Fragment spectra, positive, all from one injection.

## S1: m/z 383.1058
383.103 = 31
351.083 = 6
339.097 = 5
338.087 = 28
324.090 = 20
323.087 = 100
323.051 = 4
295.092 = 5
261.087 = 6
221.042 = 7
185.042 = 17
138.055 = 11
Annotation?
No confident match or formula. RT = 1.4 min

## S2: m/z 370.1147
209.082 = 4 C11H13O4+
208.060 = 45 C10H10NO4+
190.050 = 38 C10H8NO3+
163.058 = 13
162.055 = 100 C9H8NO2+
157.015 = 13
140.072 = 9
124.087 = 13
85.028 = 12 C4H5O2+
Which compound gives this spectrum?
Ion C16H20NO9+, likely [M+H]+ of C16H19NO9; structure open. RT = 1.4 min.
Possible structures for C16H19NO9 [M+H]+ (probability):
- 7-hydroxy-2-oxindole-3-acetic acid beta-glucoside, O=C(O)CC1C(=O)Nc2c(OC3OC(CO)C(O)C(O)C3O)cccc21 (0.14)
- not listed (0.86)

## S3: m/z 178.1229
178.123 = 100 C11H16NO+ precursor
165.042 = 3
150.055 = 16
120.081 = 13 C8H10N+
120.052 = 5
119.049 = 48 C8H7O+
91.054 = 15 C7H7+
Best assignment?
Ion formula C11H16NO+; adduct and structure open. RT = 1.5 min.
Possible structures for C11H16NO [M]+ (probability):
- [(E)-2-(4-hydroxyphenyl)ethenyl]-trimethylazanium, C[N+](C)(C)C=Cc1ccc(O)cc1 (0.30)
- not listed (0.70)

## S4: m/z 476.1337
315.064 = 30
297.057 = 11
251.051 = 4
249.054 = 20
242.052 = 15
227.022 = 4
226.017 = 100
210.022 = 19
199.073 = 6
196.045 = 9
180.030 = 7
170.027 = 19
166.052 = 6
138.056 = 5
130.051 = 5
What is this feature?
Unknown. RT = 1.5 min

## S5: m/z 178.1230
178.123 = 100 C11H16NO+ precursor
165.042 = 2
150.055 = 15
120.052 = 5
119.049 = 47 C8H7O+
91.054 = 14 C7H7+
Which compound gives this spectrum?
Ion formula C11H16NO+; adduct and structure open. RT = 1.7 min

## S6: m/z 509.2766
509.276 = 100 C28H37N4O5+ precursor
493.261 = 4
492.248 = 8 C28H34N3O5+
436.196 = 6
435.192 = 15 C25H27N2O5+
366.138 = 2
365.121 = 8
364.118 = 28 C21H18NO5+
308.069 = 3
307.059 = 7 C18H11O5+
281.085 = 3
155.118 = 4 C8H15N2O+
130.144 = 3
129.139 = 46 C7H17N2+
113.117 = 3
112.112 = 39 C7H14N+
84.081 = 9 C5H10N+
Annotation?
Ion C28H37N4O5+, likely [M+H]+ of C28H36N4O5; structure open. RT = 1.7 min

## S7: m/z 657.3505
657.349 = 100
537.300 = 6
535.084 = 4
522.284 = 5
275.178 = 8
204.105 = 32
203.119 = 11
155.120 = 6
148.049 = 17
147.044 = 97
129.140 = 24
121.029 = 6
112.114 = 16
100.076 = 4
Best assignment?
Unassigned. RT = 1.7 min

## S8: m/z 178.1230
178.123 = 100 C11H16NO+ precursor
165.042 = 2
151.059 = 2
150.055 = 16
120.053 = 5
119.049 = 47 C8H7O+
91.054 = 15 C7H7+
Best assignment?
Ion formula C11H16NO+; adduct and structure open. RT = 1.8 min

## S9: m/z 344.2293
328.205 = 8
327.201 = 33 C14H31O8+
183.063 = 18
177.112 = 19 C8H17O4+
164.036 = 6
133.086 = 71 C6H13O3+
90.064 = 5
89.060 = 100 C4H9O2+
86.097 = 5
Best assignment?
C14H30O8, seen as [M+NH4]+; assigned to heptaethylene glycol, OCCOCCOCCOCCOCCOCCOCCO. RT = 1.8 min.
Possible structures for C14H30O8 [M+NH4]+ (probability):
- heptaethylene glycol, OCCOCCOCCOCCOCCOCCOCCO (0.95)
- not listed (0.05)

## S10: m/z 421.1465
242.066 = 21 C10H12NO6+
225.059 = 13
224.056 = 100 C10H10NO5+
209.032 = 9
196.061 = 12 C9H10NO4+
166.052 = 6
What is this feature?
Ion C16H25N2O11+, likely [M+NH4]+ of C16H21NO11; structure open. RT = 1.8 min.
Possible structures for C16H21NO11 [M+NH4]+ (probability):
- COc1ccc2c(c1OC)OC(OC1OC(CO)C(O)C(O)C1O)C(=O)N2O (0.30)
- not listed (0.70)

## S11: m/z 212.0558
195.049 = 12
194.045 = 100 C9H8NO4+
167.055 = 6
166.050 = 77 C8H8NO3+
138.055 = 6 C7H8NO2+
123.044 = 7 C7H7O2+
122.060 = 6 C7H8NO+
110.060 = 6 C6H8NO+
95.049 = 5 C6H7O+
88.076 = 6
84.960 = 5
What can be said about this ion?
Ion formula C9H10NO5+; adduct and structure open. Likely class: Benzoxazines. RT = 1.8 min

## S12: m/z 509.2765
509.276 = 100 C28H37N4O5+ precursor
492.255 = 8
436.199 = 2
435.191 = 16 C25H27N2O5+
365.127 = 7 C21H19NO5+•
364.117 = 26 C21H18NO5+
307.064 = 8
281.084 = 4
267.069 = 4
248.719 = 2
232.960 = 2
166.019 = 3
155.120 = 10
131.087 = 2 C10H11+
129.139 = 40 C7H17N2+
113.116 = 3
112.112 = 31 C7H14N+
107.930 = 2
98.097 = 3 C6H12N+
84.082 = 11 C5H10N+
Which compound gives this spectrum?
Ion C28H37N4O5+, likely [M+H]+ of C28H36N4O5; structure open. RT = 1.8 min

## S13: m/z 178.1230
178.123 = 100 C11H16NO+ precursor
165.042 = 2
151.059 = 2
150.055 = 16
120.053 = 5
119.049 = 49 C8H7O+
116.002 = 2
97.991 = 2
91.054 = 14 C7H7+
Which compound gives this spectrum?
Ion formula C11H16NO+; adduct and structure open. RT = 1.9 min

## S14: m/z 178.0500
178.050 = 38 C9H8NO3+ precursor
151.059 = 11
150.055 = 100 C8H8NO2+
135.031 = 9
122.060 = 11 C7H8NO+
95.049 = 8 C6H7O+
Identity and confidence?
Ion formula C9H8NO3+; adduct and structure open. May be an in-source fragment. RT = 1.9 min

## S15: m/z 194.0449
194.045 = 100 C9H8NO4+ precursor
178.050 = 9
167.053 = 8
166.050 = 78 C8H8NO3+
151.026 = 9 C7H5NO3+•
150.055 = 6 C8H8NO2+
149.047 = 19 C8H7NO2+•
138.055 = 7 C7H8NO2+
123.044 = 6 C7H7O2+
122.060 = 9 C7H8NO+
111.063 = 5
110.060 = 63 C6H8NO+
107.037 = 3
95.049 = 23 C6H7O+
95.037 = 6
Identity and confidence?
Ion formula C9H8NO4+; adduct and structure open. RT = 2.0 min

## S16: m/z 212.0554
195.048 = 10
194.045 = 72 C9H8NO4+
167.053 = 11
166.050 = 100 C8H8NO3+
151.026 = 7
149.047 = 6
138.055 = 13 C7H8NO2+
123.044 = 13 C7H7O2+
122.060 = 12 C7H8NO+
110.060 = 36 C6H8NO+
95.049 = 21 C6H7O+
Identity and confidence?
Ion formula C9H10NO5+; adduct and structure open. Likely class: Benzoxazines. RT = 2.0 min

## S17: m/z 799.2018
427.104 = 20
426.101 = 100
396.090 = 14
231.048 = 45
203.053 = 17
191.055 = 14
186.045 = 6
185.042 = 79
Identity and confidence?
No annotation. RT = 2.0 min

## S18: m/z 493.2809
493.281 = 100 C28H37N4O4+ precursor
476.256 = 7 C28H34N3O4+
475.271 = 5 C28H35N4O3+
422.207 = 4 C24H28N3O4+
419.196 = 4 C25H27N2O4+
375.239 = 3 C20H31N4O3+
349.126 = 3
348.122 = 12 C21H18NO4+
322.143 = 8 C20H20NO3+
275.175 = 4 C16H23N2O2+
266.089 = 4
265.086 = 20 C17H13O3+
252.074 = 5
251.070 = 27 C16H11O3+
229.202 = 8 C11H25N4O+
214.191 = 12 C11H24N3O+
204.102 = 7 C12H14NO2+
169.134 = 9 C9H17N2O+
155.118 = 21 C8H15N2O+
147.044 = 9 C9H7O2+
129.139 = 11 C7H17N2+
120.057 = 3 C8H8O+•
119.049 = 5 C8H7O+
112.112 = 13 C7H14N+
110.096 = 3 C7H12N+
100.076 = 18 C5H10NO+
98.096 = 25 C6H12N+
84.081 = 12 C5H10N+
What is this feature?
Ion C28H37N4O4+, likely [M+H]+ of C28H36N4O4; structure open. RT = 2.0 min.
Possible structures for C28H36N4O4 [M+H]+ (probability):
- O=C1C2c3cc(ccc3OC2c2ccc(O)cc2)C2CC(O)=NCCCN1CCCCNCCCN2 (0.28)
- O=C1CC2NCCCNCCCCN(CCCN1)C(=O)C=Cc1ccc(O)c(c1)Oc1ccc2cc1 (0.17)
- O=C1CC2NCCCCNCCCN(CCCN1)C(=O)C1c3cc2ccc3OC1c1ccc(O)cc1 (0.05)
- O=C1CC2NCCCNCCCCN(CCCN1)C(=O)C1c3c(cccc32)OC1c1ccc(O)cc1 (0.04)
- not listed (0.46)

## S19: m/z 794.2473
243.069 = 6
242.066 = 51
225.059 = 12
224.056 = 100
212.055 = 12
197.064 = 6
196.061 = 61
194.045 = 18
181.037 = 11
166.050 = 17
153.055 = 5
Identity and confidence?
No annotation. RT = 2.0 min

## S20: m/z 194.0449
194.045 = 73 C9H8NO4+ precursor
178.050 = 34
177.055 = 6
167.053 = 11
166.050 = 100 C8H8NO3+
153.055 = 4
151.026 = 8
150.055 = 26 C8H8NO2+
149.047 = 12 C8H7NO2+•
138.055 = 13 C7H8NO2+
135.044 = 13 C8H7O2+
123.044 = 7 C7H7O2+
122.060 = 9 C7H8NO+
111.063 = 4
110.060 = 47 C6H8NO+
95.049 = 20 C6H7O+
95.037 = 5
What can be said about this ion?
Ion formula C9H8NO4+; adduct and structure open. RT = 2.1 min

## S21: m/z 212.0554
195.048 = 10
194.045 = 71 C9H8NO4+
167.053 = 12
166.050 = 100 C8H8NO3+
151.027 = 7
149.047 = 5
138.055 = 12 C7H8NO2+
123.044 = 12 C7H7O2+
122.060 = 11 C7H8NO+
110.060 = 30 C6H8NO+
95.049 = 19 C6H7O+
What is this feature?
Ion formula C9H10NO5+; adduct and structure open. RT = 2.1 min

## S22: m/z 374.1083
212.055 = 9 C9H10NO5+
195.048 = 11
194.045 = 94 C9H8NO4+
167.054 = 10
166.050 = 100 C8H8NO3+
138.055 = 6 C7H8NO2+
123.044 = 5
122.060 = 4 C7H8NO+
110.060 = 9 C6H8NO+
95.049 = 5 C6H7O+
85.029 = 5 C4H5O2+
Which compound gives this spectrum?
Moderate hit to DIMBOA + O-Hex, C1(O)C(OC2Oc3cc(OC)ccc3N(O)C2=O)OC(CO)C(O)C1O; C15H19NO10 as [M+H]+. The formula is firmer than the structure. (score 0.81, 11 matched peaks). RT = 2.1 min

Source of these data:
Organism: Zea mays
Acquired on: Q-Exactive
Preparation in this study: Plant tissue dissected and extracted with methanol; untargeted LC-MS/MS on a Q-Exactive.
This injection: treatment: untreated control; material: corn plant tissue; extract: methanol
Title: Corn-Bacillus Interaction V
Tags: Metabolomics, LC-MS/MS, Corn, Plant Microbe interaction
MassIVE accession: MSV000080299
